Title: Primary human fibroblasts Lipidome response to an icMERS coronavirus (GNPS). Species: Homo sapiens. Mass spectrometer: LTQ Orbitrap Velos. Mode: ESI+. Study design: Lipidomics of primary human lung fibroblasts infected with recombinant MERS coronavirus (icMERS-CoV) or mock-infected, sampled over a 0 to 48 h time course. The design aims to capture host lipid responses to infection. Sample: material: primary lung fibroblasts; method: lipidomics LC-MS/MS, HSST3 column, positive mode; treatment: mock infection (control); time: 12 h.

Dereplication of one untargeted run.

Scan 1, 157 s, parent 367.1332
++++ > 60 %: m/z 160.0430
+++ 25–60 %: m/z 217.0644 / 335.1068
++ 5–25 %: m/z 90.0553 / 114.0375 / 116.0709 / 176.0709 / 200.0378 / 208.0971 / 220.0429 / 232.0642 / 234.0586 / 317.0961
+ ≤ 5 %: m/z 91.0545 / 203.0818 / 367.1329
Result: C17H23N2O5S+; most likely C17H22N2O5S as [M+H]+. No structure assigned. Likely class: Carboxylic acids and derivatives.
Peak formulas, by exact mass: 367.1329 = precursor; 335.1068 = C16H19N2O4S+ (loss of CH4O); 317.0961 = C16H17N2O3S+ (loss of CH6O2); 234.0586 = C12H12NO2S+ (loss of C5H11NO3); 232.0642 = C9H14NO4S+ (loss of C8H9NO); 220.0429 = C11H10NO2S+ (loss of C6H13NO3); 208.0971 = C11H14NO3+ (loss of C6H9NO2S); 203.0818 = C11H11N2O2+ (loss of C6H12O3S); 200.0378 = C8H10NO3S+ (loss of C9H13NO2); 176.0709 = C10H10NO2+ (loss of C7H13NO3S); 160.0430 = C6H10NO2S+; 116.0709 = C5H10NO2+; 114.0375 = C5H8NS+; 90.0553 = C3H8NO2+
Possible structures for C17H22N2O5S [M+H]+ (probability): 0.62 COC(=O)C(NC(=O)Cc1ccccc1)C1NC(C(=O)O)C(C)(C)S1; 0.38 other

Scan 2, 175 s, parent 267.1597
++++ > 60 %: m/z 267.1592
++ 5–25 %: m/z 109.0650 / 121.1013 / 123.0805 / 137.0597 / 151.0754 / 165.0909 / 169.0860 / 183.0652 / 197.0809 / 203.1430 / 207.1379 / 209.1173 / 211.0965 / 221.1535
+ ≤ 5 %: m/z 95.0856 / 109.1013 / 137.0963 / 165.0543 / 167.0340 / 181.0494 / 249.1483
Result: Ion formula C15H23O4+; adduct and structure open.
Peak formulas, by exact mass: 267.1592 = precursor; 249.1483 = C15H21O3+ (loss of H2O); 221.1535 = C14H21O2+ (loss of CH2O2); 211.0965 = C11H15O4+ (loss of C4H8); 209.1173 = C12H17O3+ (loss of C3H6O); 207.1379 = C13H19O2+ (loss of C2H4O2); 203.1430 = C14H19O+ (loss of CH2O2 + H2O); 197.0809 = C10H13O4+ (loss of C5H10); 183.0652 = C9H11O4+ (loss of C6H12); 181.0494 = C9H9O4+ (loss of C6H14); 169.0860 = C9H13O3+ (loss of C6H10O); 167.0340 = C8H7O4+ (loss of C7H16); 165.0909 = C10H13O2+ (loss of C5H10O2); 165.0543 = C9H9O3+ (loss of C6H14O); 151.0754 = C9H11O2+ (loss of C6H12O2); 137.0963 = C9H13O+ (loss of C6H10O3); 137.0597 = C8H9O2+ (loss of C7H14O2); 123.0805 = C8H11O+ (loss of C7H12O3); 121.1013 = C9H13+ (loss of C6H10O4); 109.1013 = C8H13+ (loss of C7H10O4); 109.0650 = C7H9O+ (loss of C8H14O3); 95.0856 = C7H11+ (loss of C8H12O4)

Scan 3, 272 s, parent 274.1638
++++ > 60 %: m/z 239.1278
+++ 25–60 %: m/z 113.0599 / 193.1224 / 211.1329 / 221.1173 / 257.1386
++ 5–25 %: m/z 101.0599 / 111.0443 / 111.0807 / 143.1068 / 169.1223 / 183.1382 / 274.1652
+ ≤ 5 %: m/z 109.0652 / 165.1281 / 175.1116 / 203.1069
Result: C13H24NO5+; most likely C13H20O5 as [M+NH4]+. No structure assigned.
Peak formulas, by exact mass: 274.1652 = precursor; 257.1386 = C13H21O5+ (loss of NH3); 239.1278 = C13H19O4+ (loss of H2O + NH3); 221.1173 = C13H17O3+ (loss of 2 H2O + NH3); 211.1329 = C12H19O3+ (loss of CH5NO2); 193.1224 = C12H17O2+ (loss of CH7NO3); 183.1382 = C11H19O2+ (loss of C2H5NO3); 169.1223 = C10H17O2+ (loss of C3H7NO3); 143.1068 = C8H15O2+ (loss of C5H9NO3); 113.0599 = C6H9O2+ (loss of C7H15NO3); 111.0807 = C7H11O+ (loss of C6H13NO4); 111.0443 = C6H7O2+ (loss of C7H17NO3); 109.0652 = C7H9O+ (loss of C6H15NO4); 101.0599 = C5H9O2+ (loss of C8H15NO3)
Possible structures for C13H20O5 [M+NH4]+ (probability): 0.37 CC1CC(C)(C2OC(=O)C(C)C(O)C2C)OC1=O; 0.08 CC(=O)C1(C)CC2(O)CC(C)(C(C)=O)OC2(C)O1; 0.55 other

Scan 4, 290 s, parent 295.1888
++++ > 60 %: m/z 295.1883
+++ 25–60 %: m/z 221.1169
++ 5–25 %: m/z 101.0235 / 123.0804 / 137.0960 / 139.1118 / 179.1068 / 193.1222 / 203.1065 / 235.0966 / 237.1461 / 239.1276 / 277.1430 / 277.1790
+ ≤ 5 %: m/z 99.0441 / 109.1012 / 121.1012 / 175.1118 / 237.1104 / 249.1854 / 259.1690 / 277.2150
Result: Ion formula C17H27O4+; adduct and structure open.
Peak formulas, by exact mass: 295.1883 = precursor; 277.1790 = C17H25O3+ (loss of H2O); 259.1690 = C17H23O2+ (loss of 2 H2O); 249.1854 = C16H25O2+ (loss of CH2O2); 239.1276 = C13H19O4+ (loss of C4H8); 221.1169 = C13H17O3+ (loss of C4H10O); 193.1222 = C12H17O2+ (loss of C5H10O2); 179.1068 = C11H15O2+ (loss of C6H12O2); 175.1118 = C12H15O+ (loss of C5H12O3); 139.1118 = C9H15O+ (loss of C8H12O3); 137.0960 = C9H13O+ (loss of C8H14O3); 123.0804 = C8H11O+ (loss of C9H16O3); 121.1012 = C9H13+ (loss of C8H14O4); 109.1012 = C8H13+ (loss of C9H14O4); 101.0235 = C4H5O3+ (loss of C13H22O); 99.0441 = C5H7O2+ (loss of C12H20O2)

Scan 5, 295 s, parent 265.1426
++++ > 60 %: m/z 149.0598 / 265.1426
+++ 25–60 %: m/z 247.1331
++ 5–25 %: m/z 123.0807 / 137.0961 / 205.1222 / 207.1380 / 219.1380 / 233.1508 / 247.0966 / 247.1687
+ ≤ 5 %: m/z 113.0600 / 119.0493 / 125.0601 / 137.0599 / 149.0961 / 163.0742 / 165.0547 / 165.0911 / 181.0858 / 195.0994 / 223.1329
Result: Ion formula C15H21O4+; adduct and structure open.
Peak formulas, by exact mass: 265.1426 = precursor; 247.1331 = C15H19O3+ (loss of H2O); 219.1380 = C14H19O2+ (loss of CH2O2); 207.1380 = C13H19O2+ (loss of C2H2O2); 205.1222 = C13H17O2+ (loss of C2H4O2); 165.0911 = C10H13O2+ (loss of C5H8O2); 165.0547 = C9H9O3+ (loss of C6H12O); 149.0598 = C9H9O2+ (loss of C6H12O2); 137.0961 = C9H13O+ (loss of C6H8O3); 137.0599 = C8H9O2+ (loss of C7H12O2); 123.0807 = C8H11O+ (loss of C7H10O3); 119.0493 = C8H7O+ (loss of C7H14O3); 113.0600 = C6H9O2+ (loss of C9H12O2)
